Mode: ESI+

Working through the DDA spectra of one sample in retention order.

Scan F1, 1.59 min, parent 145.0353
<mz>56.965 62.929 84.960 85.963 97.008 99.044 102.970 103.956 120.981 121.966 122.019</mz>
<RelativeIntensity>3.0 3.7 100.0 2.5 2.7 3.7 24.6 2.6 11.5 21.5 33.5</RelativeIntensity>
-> No confident match or formula.

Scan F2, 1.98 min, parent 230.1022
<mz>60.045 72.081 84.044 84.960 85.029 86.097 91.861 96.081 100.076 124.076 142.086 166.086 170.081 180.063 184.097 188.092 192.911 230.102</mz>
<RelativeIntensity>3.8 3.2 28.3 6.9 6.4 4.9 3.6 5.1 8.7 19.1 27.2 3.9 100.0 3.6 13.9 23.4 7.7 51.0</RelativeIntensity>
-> Ion formula probably C10H16NO5+.
Fragment ions: 230.102 precursor; 188.092 C8H14NO4+ (C2H2O lost); 184.097 C9H14NO3+ (CH2O2 lost); 170.081 C8H12NO3+ (C2H4O2 lost); 142.086 C7H12NO2+ (C3H4O3 lost); 124.076 C7H10NO+; 100.076 C5H10NO+; 96.081 C6H10N+; 86.097 C5H12N+; 85.029 C4H5O2+; 84.044 C4H6NO+

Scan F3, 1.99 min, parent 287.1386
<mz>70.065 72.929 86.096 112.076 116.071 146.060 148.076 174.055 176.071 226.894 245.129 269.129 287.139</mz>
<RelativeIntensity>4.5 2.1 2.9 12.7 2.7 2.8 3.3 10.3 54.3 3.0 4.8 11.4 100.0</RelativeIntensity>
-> Ion formula C16H19N2O3+; adduct and structure open.
Fragment ions: 287.139 precursor; 269.129 C16H17N2O2+ (H2O lost); 245.129 C14H17N2O2+ (C2H2O lost); 176.071 C10H10NO2+; 174.055 C10H8NO2+; 148.076 C9H10NO+; 146.060 C9H8NO+; 116.071 C5H10NO2+; 112.076 C6H10NO+; 86.096 C5H12N+; 70.065 C4H8N+

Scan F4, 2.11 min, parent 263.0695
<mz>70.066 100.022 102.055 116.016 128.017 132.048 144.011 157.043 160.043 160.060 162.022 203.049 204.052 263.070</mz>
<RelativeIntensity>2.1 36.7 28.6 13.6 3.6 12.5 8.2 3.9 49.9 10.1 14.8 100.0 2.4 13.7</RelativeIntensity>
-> C9H15N2O5S+; most likely C9H14N2O5S as [M+H]+. No structure assigned. Likely class: Carboxylic acids and derivatives.
Fragment ions: 263.070 precursor; 203.049 C7H11N2O3S+ (C2H4O2 lost); 162.022 C5H8NO3S+; 160.060 C6H10NO4+; 160.043 C6H10NO2S+; 144.011 C5H6NO2S+; 132.048 C5H10NOS+; 116.016 C4H6NOS+; 102.055 C4H8NO2+; 100.022 C4H6NS+

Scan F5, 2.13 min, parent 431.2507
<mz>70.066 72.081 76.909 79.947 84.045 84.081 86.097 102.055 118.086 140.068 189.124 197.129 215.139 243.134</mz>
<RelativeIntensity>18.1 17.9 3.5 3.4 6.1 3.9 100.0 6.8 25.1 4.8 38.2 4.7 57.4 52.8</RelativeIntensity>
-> C19H35N4O7+; most likely C19H34N4O7 as [M+H]+. No structure assigned.
Fragment ions: 243.134 C11H19N2O4+; 215.139 C10H19N2O3+; 197.129 C10H17N2O2+; 189.124 C8H17N2O3+; 118.086 C5H12NO2+; 102.055 C4H8NO2+; 86.097 C5H12N+; 84.045 C4H6NO+; 72.081 C4H10N+; 70.066 C4H8N+

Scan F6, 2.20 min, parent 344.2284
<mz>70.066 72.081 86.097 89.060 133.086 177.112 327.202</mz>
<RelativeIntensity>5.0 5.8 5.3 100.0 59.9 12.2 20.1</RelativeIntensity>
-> heptaethylene glycol, OCCOCCOCCOCCOCCOCCOCCO; C14H30O8, [M+NH4]+. No standard was run. Likely class: Organooxygen compounds.
Chance of each structure for C14H30O8 [M+NH4]+: heptaethylene glycol, OCCOCCOCCOCCOCCOCCOCCO: 95%; other: 5%
Fragment ions: 327.202 C14H31O8+ (NH3 lost); 177.112 C8H17O4+; 133.086 C6H13O3+; 89.060 C4H9O2+

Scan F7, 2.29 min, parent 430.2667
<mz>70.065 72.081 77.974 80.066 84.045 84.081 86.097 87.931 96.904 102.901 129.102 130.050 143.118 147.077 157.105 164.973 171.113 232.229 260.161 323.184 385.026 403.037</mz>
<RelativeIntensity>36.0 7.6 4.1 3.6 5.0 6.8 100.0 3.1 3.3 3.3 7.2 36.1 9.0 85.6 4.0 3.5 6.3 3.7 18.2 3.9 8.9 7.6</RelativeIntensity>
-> C19H36N5O6+; most likely C19H35N5O6 as [M+H]+. No structure assigned.
Fragment ions: 260.161 C11H22N3O4+; 171.113 C8H15N2O2+; 147.077 C5H11N2O3+; 143.118 C7H15N2O+; 130.050 C5H8NO3+; 129.102 C6H13N2O+; 86.097 C5H12N+; 84.081 C5H10N+; 84.045 C4H6NO+; 72.081 C4H10N+; 70.065 C4H8N+

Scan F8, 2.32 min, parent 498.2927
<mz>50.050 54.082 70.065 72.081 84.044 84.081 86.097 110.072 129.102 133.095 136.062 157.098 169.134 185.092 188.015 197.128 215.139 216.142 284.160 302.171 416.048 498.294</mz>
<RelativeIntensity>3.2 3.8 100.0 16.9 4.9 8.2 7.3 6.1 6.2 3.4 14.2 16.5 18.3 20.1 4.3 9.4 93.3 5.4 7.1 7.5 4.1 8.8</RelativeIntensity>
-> C23H40N5O7+; most likely C23H39N5O7 as [M+H]+. No structure assigned. Likely class: Polypeptides.
Chance of each structure for C23H39N5O7 [M+H]+: CC(C)C(N)C(=O)N1CCCC1C(=O)NC(CO)C(=O)N1CCCC1C(=O)NC(C(=O)O)C(C)C (in silico): 13%; other: 87%
Fragment ions: 498.294 precursor; 302.171 C13H24N3O5+; 284.160 C13H22N3O4+; 215.139 C10H19N2O3+; 197.128 C10H17N2O2+; 185.092 C8H13N2O3+; 169.134 C9H17N2O+; 157.098 C7H13N2O2+; 136.062 C5H6N5+; 129.102 C6H13N2O+; 110.072 C5H8N3+; 86.097 C5H12N+; 84.081 C5H10N+; 84.044 C4H6NO+; 72.081 C4H10N+; 70.065 C4H8N+

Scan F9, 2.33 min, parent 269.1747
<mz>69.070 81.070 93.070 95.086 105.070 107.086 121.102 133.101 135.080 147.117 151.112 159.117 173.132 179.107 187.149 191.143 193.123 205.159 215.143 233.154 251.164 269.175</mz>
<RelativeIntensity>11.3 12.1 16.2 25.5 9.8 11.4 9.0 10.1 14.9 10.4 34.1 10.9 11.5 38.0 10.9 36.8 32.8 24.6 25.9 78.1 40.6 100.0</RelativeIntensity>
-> C15H25O4+; most likely C15H24O4 as [M+H]+. No structure assigned.
Chance of each structure for C15H24O4 [M+H]+: Deoxydihydro-artemisinin, CC1CCC2C(C)C(O)OC3OC4(C)CCC1C32O4: 10%; CC1CCC2C(C)COC3OC4(C)CCC1C32OO4: 3%; other: 87%
Fragment ions: 269.175 precursor; 251.164 C15H23O3+ (H2O lost); 233.154 C15H21O2+ (2 H2O lost); 215.143 C15H19O+ (3 H2O lost); 205.159 C14H21O+ (CH2O2 + H2O lost); 193.123 C12H17O2+ (C3H8O2 lost); 191.143 C13H19O+ (C2H6O3 lost); 187.149 C14H19+ (CH6O4 lost); 179.107 C11H15O2+ (C4H10O2 lost); 159.117 C12H15+; 151.112 C10H15O+; 147.117 C11H15+; 135.080 C9H11O+; 133.101 C10H13+; 121.102 C9H13+; 107.086 C8H11+; 105.070 C8H9+; 95.086 C7H11+; 93.070 C7H9+; 81.070 C6H9+; 69.070 C5H9+

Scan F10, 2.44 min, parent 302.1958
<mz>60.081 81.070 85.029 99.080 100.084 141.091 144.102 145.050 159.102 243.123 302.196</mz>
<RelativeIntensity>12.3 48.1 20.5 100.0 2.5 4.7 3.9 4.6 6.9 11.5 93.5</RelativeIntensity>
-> C15H28NO5+; most likely C15H27NO5 as [M+H]+. No structure assigned.
Chance of each structure for C15H27NO5 [M+H]+: CC1CCCC(CC(=O)OC(CC(=O)[O-])C[N+](C)(C)C)O1 (in silico): 12%; CCC1CCC(CC(=O)OC(CC(=O)[O-])C[N+](C)(C)C)O1 (in silico): 3%; other: 85%
Fragment ions: 302.196 precursor; 243.123 C12H19O5+ (C3H9N lost); 159.102 C8H15O3+; 145.050 C6H9O4+; 141.091 C8H13O2+; 99.080 C6H11O+; 85.029 C4H5O2+; 81.070 C6H9+; 60.081 C3H10N+

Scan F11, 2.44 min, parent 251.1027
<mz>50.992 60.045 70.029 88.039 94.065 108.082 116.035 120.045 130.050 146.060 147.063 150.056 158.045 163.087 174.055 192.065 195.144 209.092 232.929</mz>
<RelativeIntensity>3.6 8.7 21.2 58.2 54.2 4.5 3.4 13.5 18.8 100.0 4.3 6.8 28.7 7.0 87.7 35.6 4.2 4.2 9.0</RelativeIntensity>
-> Level 2: C12H14N2O4 | [M+H]+ | CC(=O)NC(CC(=O)c1ccccc1N)C(=O)O.
Fragment ions: 209.092 C10H13N2O3+ (C2H2O lost); 192.065 C10H10NO3+ (C2H5NO lost); 174.055 C10H8NO2+ (C2H7NO2 lost); 163.087 C9H11N2O+ (C3H4O3 lost); 158.045 C6H8NO4+ (C6H7N lost); 150.056 C8H8NO2+; 146.060 C9H8NO+; 130.050 C5H8NO3+; 120.045 C7H6NO+; 116.035 C4H6NO3+; 94.065 C6H8N+; 88.039 C3H6NO2+; 70.029 C3H4NO+; 60.045 C2H6NO+

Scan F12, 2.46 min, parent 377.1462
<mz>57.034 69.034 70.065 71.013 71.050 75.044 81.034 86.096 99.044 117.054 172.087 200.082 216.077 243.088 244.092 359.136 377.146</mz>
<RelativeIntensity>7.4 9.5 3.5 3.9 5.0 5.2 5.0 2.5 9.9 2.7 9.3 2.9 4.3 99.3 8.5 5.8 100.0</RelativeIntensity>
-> Neutral formula C17H20N4O6 ([M+H]+); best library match Riboflavin, SMILES Cc1cc2nc3c(=O)[nH]c(=O)nc-3n(CC(O)C(O)C(O)CO)c2cc1C. (Pteridines and derivatives).
Fragment ions: 377.146 precursor; 359.136 C17H19N4O5+ (H2O lost); 243.088 C12H11N4O2+; 216.077 C11H10N3O2+; 200.082 C11H10N3O+; 172.087 C10H10N3+; 117.054 C5H9O3+; 99.044 C5H7O2+; 81.034 C5H5O+; 75.044 C3H7O2+; 71.050 C4H7O+; 71.013 C3H3O2+; 69.034 C4H5O+; 57.034 C3H5O+
